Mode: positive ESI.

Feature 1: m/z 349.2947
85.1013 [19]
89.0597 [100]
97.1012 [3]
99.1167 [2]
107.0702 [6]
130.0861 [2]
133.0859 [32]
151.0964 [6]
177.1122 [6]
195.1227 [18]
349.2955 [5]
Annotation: Composition C19H41O5+; not identified further. Likely class: Organooxygen compounds. It comes off at 10.7 min.
Peak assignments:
85.1013 C6H13+
107.0702 C4H11O3+
151.0964 C6H15O4+
195.1227 C8H19O5+
349.2955 C19H41O5+ (precursor)

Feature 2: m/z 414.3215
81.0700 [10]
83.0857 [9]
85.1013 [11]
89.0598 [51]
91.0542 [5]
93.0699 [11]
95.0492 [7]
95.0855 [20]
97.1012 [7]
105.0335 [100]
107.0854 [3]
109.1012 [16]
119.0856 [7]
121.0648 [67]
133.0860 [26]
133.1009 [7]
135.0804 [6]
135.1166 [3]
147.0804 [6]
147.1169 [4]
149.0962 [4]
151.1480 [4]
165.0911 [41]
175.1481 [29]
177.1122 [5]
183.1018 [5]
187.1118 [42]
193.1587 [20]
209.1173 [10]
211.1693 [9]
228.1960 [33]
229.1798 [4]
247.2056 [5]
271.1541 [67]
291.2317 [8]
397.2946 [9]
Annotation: Composition C23H44NO5+; not identified further. It comes off at 10.8 min.
Peak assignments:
81.0700 C6H9+
83.0857 C6H11+
85.1013 C6H13+
91.0542 C7H7+
93.0699 C7H9+
95.0492 C6H7O+
95.0855 C7H11+
97.1012 C7H13+
105.0335 C7H5O+
109.1012 C8H13+
119.0856 C9H11+
121.0648 C8H9O+
133.1009 C10H13+
135.0804 C9H11O+
147.0804 C10H11O+
147.1169 C11H15+
151.1480 C11H19+
165.0911 C10H13O2+
175.1481 C13H19+
183.1018 C10H15O3+
187.1118 C13H15O+
193.1587 C13H21O+
209.1173 C12H17O3+
211.1693 C13H23O2+
228.1960 C13H26NO2+
271.1541 C14H23O5+
397.2946 C23H41O5+ loss of NH3

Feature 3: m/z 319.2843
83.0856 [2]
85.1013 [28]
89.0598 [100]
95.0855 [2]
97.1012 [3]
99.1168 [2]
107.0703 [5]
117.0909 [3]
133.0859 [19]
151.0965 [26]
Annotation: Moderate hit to Triethylene Glycol Monododecyl Ether, CCCCCCCCCCCCOCCOCCOCCO; C18H38O4 as [M+H]+. The formula is firmer than the structure. Branching and double-bond position are not determined by this spectrum. It comes off at 10.9 min.
Peak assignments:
85.1013 C6H13+
97.1012 C7H13+
99.1168 C7H15+
107.0703 C4H11O3+
151.0965 C6H15O4+

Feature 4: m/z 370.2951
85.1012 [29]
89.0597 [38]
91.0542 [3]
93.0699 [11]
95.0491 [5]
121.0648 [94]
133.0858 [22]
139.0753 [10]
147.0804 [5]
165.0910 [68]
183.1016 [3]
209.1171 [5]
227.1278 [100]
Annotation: Ion C21H40NO4+, likely [M+NH4]+ of C21H36O4; structure open. Likely class: Phenol ethers. It comes off at 10.7 min.
Peak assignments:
85.1012 C6H13+
93.0699 C7H9+
95.0491 C6H7O+
121.0648 C8H9O+
139.0753 C8H11O2+
147.0804 C10H11O+
165.0910 C10H13O2+
227.1278 C12H19O4+
Chance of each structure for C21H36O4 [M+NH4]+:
29% CCCCCCC(C)(C)c1ccc(OCCOCCOCCO)cc1
71% not listed

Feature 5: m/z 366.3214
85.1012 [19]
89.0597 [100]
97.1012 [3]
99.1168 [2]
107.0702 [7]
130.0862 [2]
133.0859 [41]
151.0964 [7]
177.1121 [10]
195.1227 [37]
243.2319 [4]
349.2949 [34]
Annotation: Ion C19H44NO5+, likely [M+NH4]+ of C19H40O5; structure open. Likely class: Organooxygen compounds. It comes off at 10.7 min.
Peak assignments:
85.1012 C6H13+
107.0702 C4H11O3+
151.0964 C6H15O4+
195.1227 C8H19O5+
349.2949 C19H41O5+ loss of NH3
Chance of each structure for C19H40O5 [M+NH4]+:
49% 2-[2-[2-(2-undecoxyethoxy)ethoxy]ethoxy]ethanol, CCCCCCCCCCCOCCOCCOCCOCCO
51% not listed

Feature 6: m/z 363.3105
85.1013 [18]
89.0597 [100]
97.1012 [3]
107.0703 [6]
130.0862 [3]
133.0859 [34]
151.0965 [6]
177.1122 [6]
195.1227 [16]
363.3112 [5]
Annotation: Composition C20H43O5+; not identified further. Likely class: Organooxygen compounds. It comes off at 10.9 min.
Peak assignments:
85.1013 C6H13+
107.0703 C4H11O3+
151.0965 C6H15O4+
195.1227 C8H19O5+
363.3112 C20H43O5+ (precursor)

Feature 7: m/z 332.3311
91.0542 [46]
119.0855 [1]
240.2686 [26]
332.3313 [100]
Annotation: Benzyl-dimethyl-tetradecylammonium, CCCCCCCCCCCCCC[N+](C)(C)Cc1ccccc1 or a close isomer (C23H42N, [M]+). Likely class: Benzene and substituted derivatives. It comes off at 10.8 min.
Peak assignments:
91.0542 C7H7+
240.2686 C16H34N+ loss of C7H8
332.3313 C23H42N+ (precursor)
Chance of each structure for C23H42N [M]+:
99% Benzyl-dimethyl-tetradecylammonium, CCCCCCCCCCCCCC[N+](C)(C)Cc1ccccc1
1% not listed

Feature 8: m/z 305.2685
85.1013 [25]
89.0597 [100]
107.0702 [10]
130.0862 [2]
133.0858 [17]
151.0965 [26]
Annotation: Composition C17H37O4+; not identified further. Likely class: Organooxygen compounds. It comes off at 10.7 min.
Peak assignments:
85.1013 C6H13+
107.0702 C4H11O3+
151.0965 C6H15O4+

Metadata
MS platform: Q Exactive
Run type: blank
Method: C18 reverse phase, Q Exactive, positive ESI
Title: Lab ETNP 2017 and 2018
Keywords: DOM, marine metabolomes
